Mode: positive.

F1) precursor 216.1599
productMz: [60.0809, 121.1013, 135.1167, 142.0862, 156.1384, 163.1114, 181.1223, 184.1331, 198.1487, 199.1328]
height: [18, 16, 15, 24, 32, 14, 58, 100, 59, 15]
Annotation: C11H22NO3+; most likely C11H21NO3 as [M+H]+. No structure assigned. Retention time: 5.1 min.
Assigned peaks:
  m/z 60.0809 C3H10N+
  m/z 135.1167 C10H15+
  m/z 142.0862 C7H12NO2+
  m/z 156.1384 C9H18NO+
  m/z 163.1114 C11H15O+
  m/z 181.1223 C11H17O2+
  m/z 184.1331 C10H18NO2+
  m/z 198.1487 C11H20NO2+
  m/z 199.1328 C11H19O3+
Candidates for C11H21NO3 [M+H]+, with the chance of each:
  8-oxo-8-(propylamino)octanoic acid, CCCNC(=O)CCCCCCC(=O)O 0.31
  something else 0.69

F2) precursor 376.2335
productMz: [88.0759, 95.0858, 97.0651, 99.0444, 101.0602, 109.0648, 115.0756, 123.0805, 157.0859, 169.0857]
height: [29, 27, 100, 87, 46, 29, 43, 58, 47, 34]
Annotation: Ion formula C18H34NO7+; adduct and structure open. Retention time: 5.2 min.
Assigned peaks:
  m/z 95.0858 C7H11+
  m/z 97.0651 C6H9O+
  m/z 99.0444 C5H7O2+
  m/z 101.0602 C5H9O2+
  m/z 109.0648 C7H9O+
  m/z 115.0756 C6H11O2+
  m/z 157.0859 C8H13O3+
  m/z 169.0857 C9H13O3+

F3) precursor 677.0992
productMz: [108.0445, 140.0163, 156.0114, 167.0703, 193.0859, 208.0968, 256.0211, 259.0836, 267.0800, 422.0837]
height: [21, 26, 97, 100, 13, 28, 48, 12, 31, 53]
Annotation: Unknown. Retention time: 5.2 min.

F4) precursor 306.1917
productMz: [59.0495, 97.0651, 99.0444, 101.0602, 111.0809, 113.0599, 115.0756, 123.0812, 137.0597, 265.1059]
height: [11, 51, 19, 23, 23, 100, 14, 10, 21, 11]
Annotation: C14H28NO6+; most likely C14H24O6 as [M+NH4]+. No structure assigned. Retention time: 5.3 min.
Assigned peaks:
  m/z 59.0495 C3H7O+
  m/z 97.0651 C6H9O+
  m/z 99.0444 C5H7O2+
  m/z 101.0602 C5H9O2+
  m/z 111.0809 C7H11O+
  m/z 113.0599 C6H9O2+
  m/z 115.0756 C6H11O2+
  m/z 137.0597 C8H9O2+

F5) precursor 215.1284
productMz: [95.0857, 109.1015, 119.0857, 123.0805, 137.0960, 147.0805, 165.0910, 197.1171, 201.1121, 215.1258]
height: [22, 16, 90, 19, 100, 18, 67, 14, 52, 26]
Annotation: Ion formula C11H19O4+; adduct and structure open. Retention time: 5.3 min.
Assigned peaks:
  m/z 95.0857 C7H11+
  m/z 109.1015 C8H13+
  m/z 119.0857 C9H11+
  m/z 147.0805 C10H11O+
  m/z 165.0910 C10H13O2+
  m/z 197.1171 C11H17O3+
  m/z 201.1121 C10H17O4+
  m/z 215.1258 C11H19O4+ (precursor)

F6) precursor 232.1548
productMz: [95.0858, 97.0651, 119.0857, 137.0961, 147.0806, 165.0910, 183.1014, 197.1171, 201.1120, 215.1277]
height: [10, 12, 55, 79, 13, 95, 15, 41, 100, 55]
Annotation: Ion formula C11H22NO4+; adduct and structure open. Retention time: 5.3 min.
Assigned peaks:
  m/z 95.0858 C7H11+
  m/z 97.0651 C6H9O+
  m/z 119.0857 C9H11+
  m/z 147.0806 C10H11O+
  m/z 165.0910 C10H13O2+
  m/z 183.1014 C10H15O3+
  m/z 197.1171 C11H17O3+
  m/z 201.1120 C10H17O4+
  m/z 215.1277 C11H19O4+

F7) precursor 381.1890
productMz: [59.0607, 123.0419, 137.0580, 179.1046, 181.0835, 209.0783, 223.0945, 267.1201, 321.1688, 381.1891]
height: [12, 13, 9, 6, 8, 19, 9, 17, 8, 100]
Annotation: C18H30NaO7+; most likely C18H30O7 as [M+Na]+. No structure assigned. Retention time: 5.4 min.
Assigned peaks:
  m/z 123.0419 C5H8NaO2+
  m/z 137.0580 C6H10NaO2+
  m/z 179.1046 C9H16NaO2+
  m/z 181.0835 C8H14NaO3+
  m/z 209.0783 C9H14NaO4+
  m/z 223.0945 C10H16NaO4+
  m/z 267.1201 C12H20NaO5+
  m/z 321.1688 C16H26NaO5+
  m/z 381.1891 C18H30NaO7+ (precursor)

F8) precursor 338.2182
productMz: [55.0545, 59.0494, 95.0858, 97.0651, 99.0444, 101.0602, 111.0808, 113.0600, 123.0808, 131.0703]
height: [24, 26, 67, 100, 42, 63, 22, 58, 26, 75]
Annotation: C15H32NO7+; most likely C15H28O7 as [M+NH4]+. No structure assigned. Retention time: 5.4 min.
Assigned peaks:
  m/z 55.0545 C4H7+
  m/z 59.0494 C3H7O+
  m/z 95.0858 C7H11+
  m/z 97.0651 C6H9O+
  m/z 99.0444 C5H7O2+
  m/z 101.0602 C5H9O2+
  m/z 111.0808 C7H11O+
  m/z 113.0600 C6H9O2+
  m/z 131.0703 C6H11O3+

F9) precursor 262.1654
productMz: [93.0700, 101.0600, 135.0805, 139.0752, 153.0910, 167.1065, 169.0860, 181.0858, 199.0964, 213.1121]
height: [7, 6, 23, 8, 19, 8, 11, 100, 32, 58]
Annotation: C12H24NO5+; most likely C12H20O5 as [M+NH4]+. No structure assigned. Retention time: 5.5 min.
Assigned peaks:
  m/z 93.0700 C7H9+
  m/z 101.0600 C5H9O2+
  m/z 135.0805 C9H11O+
  m/z 139.0752 C8H11O2+
  m/z 153.0910 C9H13O2+
  m/z 167.1065 C10H15O2+
  m/z 169.0860 C9H13O3+
  m/z 181.0858 C10H13O3+
  m/z 199.0964 C10H15O4+
  m/z 213.1121 C11H17O4+

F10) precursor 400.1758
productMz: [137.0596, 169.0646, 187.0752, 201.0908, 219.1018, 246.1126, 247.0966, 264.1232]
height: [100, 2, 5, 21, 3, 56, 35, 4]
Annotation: Ion formula C22H26NO6+; adduct and structure open. Retention time: 5.5 min.
Assigned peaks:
  m/z 137.0596 C8H9O2+
  m/z 187.0752 C12H11O2+
  m/z 201.0908 C13H13O2+
  m/z 246.1126 C14H16NO3+
  m/z 247.0966 C14H15O4+
  m/z 264.1232 C14H18NO4+

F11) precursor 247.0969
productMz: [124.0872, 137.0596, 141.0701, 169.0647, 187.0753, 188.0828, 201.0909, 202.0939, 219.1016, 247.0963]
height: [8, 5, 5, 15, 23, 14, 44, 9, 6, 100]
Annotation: Ion formula C14H15O4+; adduct and structure open. Retention time: 5.6 min.
Assigned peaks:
  m/z 137.0596 C8H9O2+
  m/z 141.0701 C11H9+
  m/z 169.0647 C12H9O+
  m/z 187.0753 C12H11O2+
  m/z 188.0828 C12H12O2+•
  m/z 201.0909 C13H13O2+
  m/z 219.1016 C13H15O3+
  m/z 247.0963 C14H15O4+ (precursor)

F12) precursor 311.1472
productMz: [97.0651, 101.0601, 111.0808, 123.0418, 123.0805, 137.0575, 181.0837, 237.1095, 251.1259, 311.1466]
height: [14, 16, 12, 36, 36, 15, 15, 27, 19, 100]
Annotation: C14H24NaO6+; most likely C14H24O6 as [M+Na]+. No structure assigned. Another ion of the same compound would help confirm this. Retention time: 5.6 min.
Assigned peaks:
  m/z 97.0651 C6H9O+
  m/z 101.0601 C5H9O2+
  m/z 111.0808 C7H11O+
  m/z 123.0418 C5H8NaO2+
  m/z 137.0575 C6H10NaO2+
  m/z 181.0837 C8H14NaO3+
  m/z 237.1095 C11H18NaO4+
  m/z 251.1259 C12H20NaO4+
  m/z 311.1466 C14H24NaO6+ (precursor)

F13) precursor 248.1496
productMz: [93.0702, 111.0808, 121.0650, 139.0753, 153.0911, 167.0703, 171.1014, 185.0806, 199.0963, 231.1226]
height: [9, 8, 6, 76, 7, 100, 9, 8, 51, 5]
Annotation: Ion formula C11H22NO5+; adduct and structure open. Retention time: 5.6 min.
Assigned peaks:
  m/z 93.0702 C7H9+
  m/z 111.0808 C7H11O+
  m/z 121.0650 C8H9O+
  m/z 139.0753 C8H11O2+
  m/z 153.0911 C9H13O2+
  m/z 167.0703 C9H11O3+
  m/z 171.1014 C9H15O3+
  m/z 185.0806 C9H13O4+
  m/z 199.0963 C10H15O4+
  m/z 231.1226 C11H19O5+

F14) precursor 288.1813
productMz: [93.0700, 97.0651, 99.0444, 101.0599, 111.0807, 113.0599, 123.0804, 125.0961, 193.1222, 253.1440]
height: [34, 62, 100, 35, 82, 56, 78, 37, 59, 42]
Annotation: Ion formula C14H26NO5+; adduct and structure open. Retention time: 5.7 min.
Assigned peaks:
  m/z 93.0700 C7H9+
  m/z 97.0651 C6H9O+
  m/z 99.0444 C5H7O2+
  m/z 101.0599 C5H9O2+
  m/z 111.0807 C7H11O+
  m/z 113.0599 C6H9O2+
  m/z 125.0961 C8H13O+
  m/z 193.1222 C12H17O2+
  m/z 253.1440 C14H21O4+

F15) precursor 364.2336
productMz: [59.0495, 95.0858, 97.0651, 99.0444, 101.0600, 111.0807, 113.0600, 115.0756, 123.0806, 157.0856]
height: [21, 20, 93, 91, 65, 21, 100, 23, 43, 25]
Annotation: C17H34NO7+; most likely C17H30O7 as [M+NH4]+. No structure assigned. Retention time: 5.7 min.
Assigned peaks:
  m/z 59.0495 C3H7O+
  m/z 95.0858 C7H11+
  m/z 97.0651 C6H9O+
  m/z 99.0444 C5H7O2+
  m/z 101.0600 C5H9O2+
  m/z 111.0807 C7H11O+
  m/z 113.0600 C6H9O2+
  m/z 115.0756 C6H11O2+
  m/z 157.0856 C8H13O3+

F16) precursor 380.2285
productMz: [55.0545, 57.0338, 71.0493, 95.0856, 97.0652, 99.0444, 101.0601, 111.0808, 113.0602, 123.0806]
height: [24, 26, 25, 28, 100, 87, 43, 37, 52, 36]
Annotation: C17H34NO8+; most likely C17H30O8 as [M+NH4]+. No structure assigned. Retention time: 5.7 min.
Assigned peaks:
  m/z 55.0545 C4H7+
  m/z 57.0338 C3H5O+
  m/z 71.0493 C4H7O+
  m/z 95.0856 C7H11+
  m/z 97.0652 C6H9O+
  m/z 99.0444 C5H7O2+
  m/z 101.0601 C5H9O2+
  m/z 111.0808 C7H11O+
  m/z 113.0602 C6H9O2+

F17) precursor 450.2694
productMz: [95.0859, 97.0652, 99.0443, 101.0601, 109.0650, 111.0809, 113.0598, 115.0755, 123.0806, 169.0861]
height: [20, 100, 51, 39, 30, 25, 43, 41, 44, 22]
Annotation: C21H40NO9+; most likely C21H36O9 as [M+NH4]+. No structure assigned. Retention time: 5.8 min.
Assigned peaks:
  m/z 95.0859 C7H11+
  m/z 97.0652 C6H9O+
  m/z 99.0443 C5H7O2+
  m/z 101.0601 C5H9O2+
  m/z 109.0650 C7H9O+
  m/z 111.0809 C7H11O+
  m/z 113.0598 C6H9O2+
  m/z 115.0755 C6H11O2+
  m/z 169.0861 C9H13O3+

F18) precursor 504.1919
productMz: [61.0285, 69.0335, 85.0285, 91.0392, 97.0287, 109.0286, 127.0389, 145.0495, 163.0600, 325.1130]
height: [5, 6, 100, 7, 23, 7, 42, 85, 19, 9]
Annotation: C18H34NO15+; most likely C18H30O15 as [M+NH4]+. No structure assigned. Retention time: 5.8 min.
Assigned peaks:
  m/z 61.0285 C2H5O2+
  m/z 69.0335 C4H5O+
  m/z 85.0285 C4H5O2+
  m/z 91.0392 C3H7O3+
  m/z 97.0287 C5H5O2+
  m/z 109.0286 C6H5O2+
  m/z 127.0389 C6H7O3+
  m/z 145.0495 C6H9O4+
  m/z 163.0600 C6H11O5+
  m/z 325.1130 C12H21O10+

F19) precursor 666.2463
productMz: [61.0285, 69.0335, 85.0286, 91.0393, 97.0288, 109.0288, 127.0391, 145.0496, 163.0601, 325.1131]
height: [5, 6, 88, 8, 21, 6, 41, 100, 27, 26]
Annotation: C24H44NO20+; most likely C24H40O20 as [M+NH4]+. No structure assigned. Retention time: 5.8 min.
Assigned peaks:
  m/z 61.0285 C2H5O2+
  m/z 69.0335 C4H5O+
  m/z 85.0286 C4H5O2+
  m/z 91.0393 C3H7O3+
  m/z 97.0288 C5H5O2+
  m/z 109.0288 C6H5O2+
  m/z 127.0391 C6H7O3+
  m/z 145.0496 C6H9O4+
  m/z 163.0601 C6H11O5+
  m/z 325.1131 C12H21O10+
Candidates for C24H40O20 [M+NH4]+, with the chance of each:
  Cyclotetraglucose, OCC1OC2OCC3OC(OC4C(O)C(CO)OC(OCC5OC(OC(C1O)C2O)C(O)C(O)C5O)C4O)C(O)C(O)C3O 0.07
  OC1C2COC3OC(COC4OC(COC5OC(COC(O2)C(O)C1O)C(O)C(O)C5O)C(O)C(O)C4O)C(O)C(O)C3O 0.05
  something else 0.88

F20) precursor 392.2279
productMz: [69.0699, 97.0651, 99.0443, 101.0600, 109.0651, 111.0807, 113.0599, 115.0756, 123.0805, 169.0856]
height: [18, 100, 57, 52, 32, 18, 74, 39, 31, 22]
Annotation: C18H34NO8+; most likely C18H30O8 as [M+NH4]+. No structure assigned. Retention time: 5.8 min.
Assigned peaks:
  m/z 69.0699 C5H9+
  m/z 97.0651 C6H9O+
  m/z 99.0443 C5H7O2+
  m/z 101.0600 C5H9O2+
  m/z 109.0651 C7H9O+
  m/z 111.0807 C7H11O+
  m/z 113.0599 C6H9O2+
  m/z 115.0756 C6H11O2+
  m/z 169.0856 C9H13O3+
Candidates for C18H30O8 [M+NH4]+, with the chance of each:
  CC(OCC1CO1)C(OCC1CO1)C(OCC1CO1)C(C)OCC1CO1 0.07
  C(OCC(COCC1CO1)C(COCC1CO1)COCC1CO1)C1CO1 0.04
  something else 0.89

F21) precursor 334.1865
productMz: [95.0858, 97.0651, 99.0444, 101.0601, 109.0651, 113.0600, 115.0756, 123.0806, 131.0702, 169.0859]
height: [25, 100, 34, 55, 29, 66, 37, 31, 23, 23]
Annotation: C15H28NO7+; most likely C15H24O7 as [M+NH4]+. No structure assigned. Retention time: 5.8 min.
Assigned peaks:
  m/z 95.0858 C7H11+
  m/z 97.0651 C6H9O+
  m/z 99.0444 C5H7O2+
  m/z 101.0601 C5H9O2+
  m/z 109.0651 C7H9O+
  m/z 113.0600 C6H9O2+
  m/z 115.0756 C6H11O2+
  m/z 131.0702 C6H11O3+
  m/z 169.0859 C9H13O3+

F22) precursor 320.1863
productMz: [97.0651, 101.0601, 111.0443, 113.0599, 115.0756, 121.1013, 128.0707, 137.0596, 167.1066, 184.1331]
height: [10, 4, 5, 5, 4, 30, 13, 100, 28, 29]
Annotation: Ion formula C18H26NO4+; adduct and structure open. Likely class: Phenols. Retention time: 5.8 min.
Assigned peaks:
  m/z 97.0651 C6H9O+
  m/z 101.0601 C5H9O2+
  m/z 111.0443 C6H7O2+
  m/z 113.0599 C6H9O2+
  m/z 115.0756 C6H11O2+
  m/z 128.0707 C6H10NO2+
  m/z 137.0596 C8H9O2+
  m/z 167.1066 C10H15O2+
  m/z 184.1331 C10H18NO2+

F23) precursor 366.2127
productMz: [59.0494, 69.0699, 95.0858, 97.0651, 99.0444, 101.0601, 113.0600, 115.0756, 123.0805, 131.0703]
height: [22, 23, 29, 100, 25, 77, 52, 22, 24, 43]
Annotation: C16H32NO8+; most likely C16H28O8 as [M+NH4]+. No structure assigned. Retention time: 5.8 min.
Assigned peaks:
  m/z 59.0494 C3H7O+
  m/z 69.0699 C5H9+
  m/z 95.0858 C7H11+
  m/z 97.0651 C6H9O+
  m/z 99.0444 C5H7O2+
  m/z 101.0601 C5H9O2+
  m/z 113.0600 C6H9O2+
  m/z 115.0756 C6H11O2+
  m/z 131.0703 C6H11O3+

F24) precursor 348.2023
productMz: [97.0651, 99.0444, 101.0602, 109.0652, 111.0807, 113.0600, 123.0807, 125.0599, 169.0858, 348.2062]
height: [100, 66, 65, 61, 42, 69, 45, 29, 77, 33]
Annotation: C16H30NO7+; most likely C16H26O7 as [M+NH4]+. No structure assigned. Retention time: 5.8 min.
Assigned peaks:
  m/z 97.0651 C6H9O+
  m/z 99.0444 C5H7O2+
  m/z 101.0602 C5H9O2+
  m/z 109.0652 C7H9O+
  m/z 111.0807 C7H11O+
  m/z 113.0600 C6H9O2+
  m/z 125.0599 C7H9O2+
  m/z 169.0858 C9H13O3+
  m/z 348.2062 C16H30NO7+ (precursor)

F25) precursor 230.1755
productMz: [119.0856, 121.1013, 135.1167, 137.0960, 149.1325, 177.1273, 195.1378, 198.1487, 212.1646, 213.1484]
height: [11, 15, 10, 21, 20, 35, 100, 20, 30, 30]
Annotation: Ion formula C12H24NO3+; adduct and structure open. Retention time: 5.9 min.
Assigned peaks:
  m/z 119.0856 C9H11+
  m/z 135.1167 C10H15+
  m/z 149.1325 C11H17+
  m/z 177.1273 C12H17O+
  m/z 195.1378 C12H19O2+
  m/z 198.1487 C11H20NO2+
  m/z 212.1646 C12H22NO2+
  m/z 213.1484 C12H21O3+

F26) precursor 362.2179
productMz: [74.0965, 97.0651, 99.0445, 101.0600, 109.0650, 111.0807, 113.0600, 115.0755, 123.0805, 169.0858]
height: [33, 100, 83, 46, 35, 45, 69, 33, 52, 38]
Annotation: Ion formula C17H32NO7+; adduct and structure open. Retention time: 5.9 min.
Assigned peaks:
  m/z 97.0651 C6H9O+
  m/z 99.0445 C5H7O2+
  m/z 101.0600 C5H9O2+
  m/z 109.0650 C7H9O+
  m/z 111.0807 C7H11O+
  m/z 113.0600 C6H9O2+
  m/z 115.0755 C6H11O2+
  m/z 169.0858 C9H13O3+

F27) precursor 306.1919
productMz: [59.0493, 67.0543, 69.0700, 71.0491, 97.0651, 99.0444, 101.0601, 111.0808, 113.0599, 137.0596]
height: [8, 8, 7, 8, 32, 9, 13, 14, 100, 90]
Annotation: C14H28NO6+; most likely C14H24O6 as [M+NH4]+. No structure assigned. Retention time: 5.9 min.
Assigned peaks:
  m/z 59.0493 C3H7O+
  m/z 67.0543 C5H7+
  m/z 69.0700 C5H9+
  m/z 71.0491 C4H7O+
  m/z 97.0651 C6H9O+
  m/z 99.0444 C5H7O2+
  m/z 101.0601 C5H9O2+
  m/z 111.0808 C7H11O+
  m/z 113.0599 C6H9O2+
  m/z 137.0596 C8H9O2+

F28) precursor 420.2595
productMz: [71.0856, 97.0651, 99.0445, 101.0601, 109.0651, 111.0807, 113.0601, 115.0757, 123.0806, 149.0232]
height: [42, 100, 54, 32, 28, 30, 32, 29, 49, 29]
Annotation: C20H38NO8+; most likely C20H34O8 as [M+NH4]+. No structure assigned. Retention time: 5.9 min.
Assigned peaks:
  m/z 71.0856 C5H11+
  m/z 97.0651 C6H9O+
  m/z 99.0445 C5H7O2+
  m/z 101.0601 C5H9O2+
  m/z 109.0651 C7H9O+
  m/z 111.0807 C7H11O+
  m/z 113.0601 C6H9O2+
  m/z 115.0757 C6H11O2+
  m/z 149.0232 C8H5O3+

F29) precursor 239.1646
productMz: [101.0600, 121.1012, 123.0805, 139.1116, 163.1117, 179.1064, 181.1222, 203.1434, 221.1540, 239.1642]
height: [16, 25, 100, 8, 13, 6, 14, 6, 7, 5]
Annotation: Ion formula C14H23O3+; adduct and structure open. Retention time: 6.0 min.
Assigned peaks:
  m/z 101.0600 C5H9O2+
  m/z 139.1116 C9H15O+
  m/z 163.1117 C11H15O+
  m/z 179.1064 C11H15O2+
  m/z 181.1222 C11H17O2+
  m/z 203.1434 C14H19O+
  m/z 221.1540 C14H21O2+
  m/z 239.1642 C14H23O3+ (precursor)

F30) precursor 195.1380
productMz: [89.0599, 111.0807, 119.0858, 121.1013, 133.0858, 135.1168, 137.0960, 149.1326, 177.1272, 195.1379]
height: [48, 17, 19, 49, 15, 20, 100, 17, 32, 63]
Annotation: Ion formula C12H19O2+; adduct and structure open. Retention time: 6.1 min.
Assigned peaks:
  m/z 111.0807 C7H11O+
  m/z 119.0858 C9H11+
  m/z 135.1168 C10H15+
  m/z 149.1326 C11H17+
  m/z 177.1272 C12H17O+
  m/z 195.1379 C12H19O2+ (precursor)

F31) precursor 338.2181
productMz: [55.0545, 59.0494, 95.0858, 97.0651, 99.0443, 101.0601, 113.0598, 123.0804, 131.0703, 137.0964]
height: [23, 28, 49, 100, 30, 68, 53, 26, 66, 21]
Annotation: C15H32NO7+; most likely C15H28O7 as [M+NH4]+. No structure assigned. Retention time: 6.1 min.
Assigned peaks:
  m/z 55.0545 C4H7+
  m/z 59.0494 C3H7O+
  m/z 95.0858 C7H11+
  m/z 97.0651 C6H9O+
  m/z 99.0443 C5H7O2+
  m/z 101.0601 C5H9O2+
  m/z 113.0598 C6H9O2+
  m/z 131.0703 C6H11O3+

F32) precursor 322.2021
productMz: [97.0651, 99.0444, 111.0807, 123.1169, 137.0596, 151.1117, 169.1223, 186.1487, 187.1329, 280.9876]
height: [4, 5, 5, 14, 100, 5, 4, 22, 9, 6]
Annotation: C18H28NO4+; most likely C18H27NO4 as [M+H]+. No structure assigned. Retention time: 6.1 min.
Assigned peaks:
  m/z 97.0651 C6H9O+
  m/z 99.0444 C5H7O2+
  m/z 111.0807 C7H11O+
  m/z 123.1169 C9H15+
  m/z 137.0596 C8H9O2+
  m/z 151.1117 C10H15O+
  m/z 169.1223 C10H17O2+
  m/z 186.1487 C10H20NO2+
  m/z 187.1329 C10H19O3+
Candidates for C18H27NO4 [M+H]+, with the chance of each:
  COc1cc(CNC(=O)CCCCC=CC(C)CO)ccc1O 0.08
  COc1cc(CNC(=O)CCCCCCCC(C)=O)ccc1O (in silico) 0.07
  COc1cc(CNC(=O)CCCCC2OC2C(C)C)ccc1O 0.05
  something else 0.80

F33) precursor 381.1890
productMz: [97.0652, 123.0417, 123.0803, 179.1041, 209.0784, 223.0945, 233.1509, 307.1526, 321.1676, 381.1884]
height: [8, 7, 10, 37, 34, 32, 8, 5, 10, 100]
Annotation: C18H30NaO7+; most likely C18H30O7 as [M+Na]+. No structure assigned. Retention time: 6.1 min.
Assigned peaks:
  m/z 97.0652 C6H9O+
  m/z 123.0417 C5H8NaO2+
  m/z 179.1041 C9H16NaO2+
  m/z 209.0784 C9H14NaO4+
  m/z 223.0945 C10H16NaO4+
  m/z 233.1509 C13H22NaO2+
  m/z 307.1526 C15H24NaO5+
  m/z 321.1676 C16H26NaO5+
  m/z 381.1884 C18H30NaO7+ (precursor)

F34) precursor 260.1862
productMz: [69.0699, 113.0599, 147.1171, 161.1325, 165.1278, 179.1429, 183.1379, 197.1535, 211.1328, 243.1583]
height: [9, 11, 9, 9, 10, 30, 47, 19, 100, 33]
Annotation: C13H26NO4+; most likely C13H22O4 as [M+NH4]+. No structure assigned. Retention time: 6.3 min.
Assigned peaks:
  m/z 69.0699 C5H9+
  m/z 113.0599 C6H9O2+
  m/z 147.1171 C11H15+
  m/z 161.1325 C12H17+
  m/z 165.1278 C11H17O+
  m/z 179.1429 C12H19O+
  m/z 183.1379 C11H19O2+
  m/z 197.1535 C12H21O2+
  m/z 211.1328 C12H19O3+
  m/z 243.1583 C13H23O4+

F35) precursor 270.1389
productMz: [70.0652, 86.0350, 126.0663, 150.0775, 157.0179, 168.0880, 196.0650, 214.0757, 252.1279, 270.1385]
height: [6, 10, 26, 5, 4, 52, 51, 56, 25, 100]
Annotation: C11H20N5OS+; most likely C11H19N5OS as [M+H]+. No structure assigned. Retention time: 6.3 min.
Assigned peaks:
  m/z 70.0652 C4H8N+
  m/z 126.0663 C5H8N3O+
  m/z 150.0775 C6H8N5+
  m/z 157.0179 C4H5N4OS+
  m/z 168.0880 C6H10N5O+
  m/z 196.0650 C7H10N5S+
  m/z 214.0757 C7H12N5OS+
  m/z 252.1279 C11H18N5S+
  m/z 270.1385 C11H20N5OS+ (precursor)
Candidates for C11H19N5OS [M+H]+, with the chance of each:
  CS(=O)c1nc(NC2CC2)nc(NC(C)(C)C)n1 0.49
  something else 0.51

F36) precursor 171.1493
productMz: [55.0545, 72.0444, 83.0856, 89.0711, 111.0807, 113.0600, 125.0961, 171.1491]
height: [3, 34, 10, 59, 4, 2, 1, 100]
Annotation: C9H19N2O+; most likely C9H18N2O as [M+H]+. No structure assigned. Retention time: 6.3 min.
Assigned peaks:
  m/z 55.0545 C4H7+
  m/z 72.0444 C3H6NO+
  m/z 83.0856 C6H11+
  m/z 89.0711 C3H9N2O+
  m/z 111.0807 C7H11O+
  m/z 171.1491 C9H19N2O+ (precursor)
Candidates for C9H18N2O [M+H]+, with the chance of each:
  3-Cyclohexyl-1,1-dimethylurea, CN(C)C(=O)NC1CCCCC1 0.28
  something else 0.72

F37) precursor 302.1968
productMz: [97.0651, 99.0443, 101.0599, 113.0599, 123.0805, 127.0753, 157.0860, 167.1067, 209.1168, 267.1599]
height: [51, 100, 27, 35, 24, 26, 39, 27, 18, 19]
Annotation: Ion formula C15H28NO5+; adduct and structure open. Retention time: 6.3 min.
Assigned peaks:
  m/z 97.0651 C6H9O+
  m/z 99.0443 C5H7O2+
  m/z 101.0599 C5H9O2+
  m/z 113.0599 C6H9O2+
  m/z 127.0753 C7H11O2+
  m/z 157.0860 C8H13O3+
  m/z 167.1067 C10H15O2+
  m/z 209.1168 C12H17O3+
  m/z 267.1599 C15H23O4+

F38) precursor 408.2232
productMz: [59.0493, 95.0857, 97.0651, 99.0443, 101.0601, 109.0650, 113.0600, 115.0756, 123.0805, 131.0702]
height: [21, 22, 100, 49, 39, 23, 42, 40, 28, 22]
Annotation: C18H34NO9+; most likely C18H30O9 as [M+NH4]+. No structure assigned. Retention time: 6.4 min.
Assigned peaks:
  m/z 59.0493 C3H7O+
  m/z 95.0857 C7H11+
  m/z 97.0651 C6H9O+
  m/z 99.0443 C5H7O2+
  m/z 101.0601 C5H9O2+
  m/z 109.0650 C7H9O+
  m/z 113.0600 C6H9O2+
  m/z 115.0756 C6H11O2+
  m/z 131.0702 C6H11O3+

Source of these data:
Instrument: Q Exactive
Method: positive mode, Q Exactive, MS2 DDA
Run type: blank
Title: DOM LCMS Interlab Ring Trial - Lab 2
